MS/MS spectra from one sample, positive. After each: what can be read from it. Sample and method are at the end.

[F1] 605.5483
95.085 164 C7H11+
97.101 101 C7H13+
109.101 128 C8H13+
111.117 67 C8H15+
121.101 69 C9H13+
123.116 66 C9H15+
135.116 73 C10H15+
264.268 114
265.253 142 C18H33O+
605.549 999 C39H73O4+ (precursor)
Interpretation: Likely formula C39H74O5 ([M+H-H2O]+, ion C39H73O4+). Class: Glycerolipids. tR 3288 s.

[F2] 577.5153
95.085 450 C7H11+
97.101 205 C7H13+
109.101 297 C8H13+
111.117 103 C8H15+
121.101 169 C9H13+
123.116 165 C9H15+
135.116 166 C10H15+
239.236 123 C16H31O+
265.252 195 C18H33O+
577.518 999 C37H69O4+ (precursor)
Interpretation: Composition C37H69O4+; not identified further. Class: Glycerolipids. tR 3351 s.

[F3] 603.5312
95.085 999 C7H11+
97.101 563 C7H13+
109.101 645 C8H13+
111.117 295 C8H15+
121.101 663 C9H13+
123.116 268 C9H15+
135.116 613 C10H15+
149.132 322 C11H17+
265.252 506 C18H33O+
603.533 799 C39H71O4+ (precursor)
Interpretation: Likely formula C39H72O5 ([M+H-H2O]+, ion C39H71O4+). Class: Glycerolipids. tR 3374 s.

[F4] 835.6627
146.981 136 C2H5NaO4P+
184.073 160
246.088 12
612.606 27
630.616 21
652.598 999
653.604 98
776.591 409 C44H84NNaO6P+
777.596 42
835.666 46 C47H93N2NaO6P+ (precursor)
Interpretation: Likely formula C47H93N2O6P ([M+Na]+, ion C47H93N2NaO6P+). Class: Sphingolipids. tR 3640 s.

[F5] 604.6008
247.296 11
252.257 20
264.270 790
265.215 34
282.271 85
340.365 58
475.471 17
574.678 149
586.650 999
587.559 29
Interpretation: Fragments are those of a ceramide. Mass fits Cer 18:1;O2/22:0, C40H79NO3, as [M+H-H2O]+. tR 3660 s.

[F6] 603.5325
95.085 135 C7H11+
97.101 95 C7H13+
109.101 111 C8H13+
121.101 90 C9H13+
135.117 98 C10H15+
149.132 55 C11H17+
247.241 75 C18H31+
264.268 132
265.253 208 C18H33O+
603.533 999 C39H71O4+ (precursor)
Interpretation: Likely formula C39H72O5 ([M+H-H2O]+, ion C39H71O4+). Class: Glycerolipids. tR 3674 s.

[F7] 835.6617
146.981 122 C2H5NaO4P+
184.073 142
185.076 15
612.606 25
630.616 21
652.598 999
776.591 326 C44H84NNaO6P+
Interpretation: Likely formula C47H93N2O6P ([M+Na]+, ion C47H93N2NaO6P+). Class: Sphingolipids. tR 3713 s.

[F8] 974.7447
184.074 59
224.978 35
252.267 117 C17H34N+
264.267 999 C18H34N+
266.988 87
282.278 155 C18H36NO+
632.630 77 C42H82NO2+
641.941 29
648.912 38
725.385 53
Interpretation: Likely formula C54H103NO13 ([M+H]+, ion C54H104NO13+). Class: Sphingolipids. tR 3718 s.
Candidates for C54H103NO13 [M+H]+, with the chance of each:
  CCCCCCCCCCCCCC=CC(O)C(COC1OC(CO)C(O)C(O)C1OC1OC(CO)C(O)C(O)C1O)NC(=O)CCCCCCCCCCCCCCCCCCCCCCC, p=13%
  CCCCCCCCCCCCCC=CC(O)C(COC1OC(CO)C(O)C(OC2OC(CO)C(O)C(O)C2O)C1O)NC(=O)CCCCCCCCCCCCCCCCCCCCCCC, p=12%
  none of these, p=75%

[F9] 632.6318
252.268 134 C17H34N+
264.268 999 C18H34N+
282.278 223 C18H36NO+
368.388 27
614.622 19
632.630 18 C42H82NO2+ (precursor)
Interpretation: Fragments are those of a ceramide. Mass fits Cer 18:1;O2/24:0, C42H83NO3, as [M+H-H2O]+. tR 3916 s.

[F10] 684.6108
95.085 147 C7H11+
97.101 32
109.101 149 C8H13+
123.117 57 C9H15+
183.174 189 C12H23O+
211.205 77 C14H27O+
411.346 59 C25H47O4+
439.377 617 C27H51O4+
467.409 999 C29H55O4+
495.440 69 C31H59O4+
Interpretation: Level 3: TG 38:0 | C41H78O6 | [M+NH4]+. tR 3929 s.

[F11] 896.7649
93.070 66 C7H9+
95.085 218 C7H11+
109.101 146 C8H13+
121.101 93 C9H13+
123.117 111 C9H15+
135.117 74 C10H15+
184.073 107
263.236 198 C18H31O+
337.273 70 C21H37O3+
599.503 999 C39H67O4+
Interpretation: [M+NH4]+ of TG 54:6, C57H98O6 (rule-based lipid annotation). tR 4128 s.

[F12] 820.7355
95.085 167 C7H11+
109.101 111 C8H13+
121.101 103 C9H13+
135.116 106 C10H15+
184.073 140
237.220 143 C16H29O+
521.455 514 C33H61O4+
547.471 277 C35H63O4+
549.486 999 C35H65O4+
575.501 414 C37H67O4+
Interpretation: Lipid: TG 48:2 (C51H94O6, [M+NH4]+). tR 4147 s.

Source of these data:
Organism or sample type: Homo sapiens
Acquired on: LTQ Orbitrap Velos
Preparation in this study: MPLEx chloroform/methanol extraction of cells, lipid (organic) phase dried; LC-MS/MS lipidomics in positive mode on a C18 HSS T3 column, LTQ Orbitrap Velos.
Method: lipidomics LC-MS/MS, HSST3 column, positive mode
Time: 24 h
Treatment: mock infection (control)
Material: primary lung fibroblasts
Project: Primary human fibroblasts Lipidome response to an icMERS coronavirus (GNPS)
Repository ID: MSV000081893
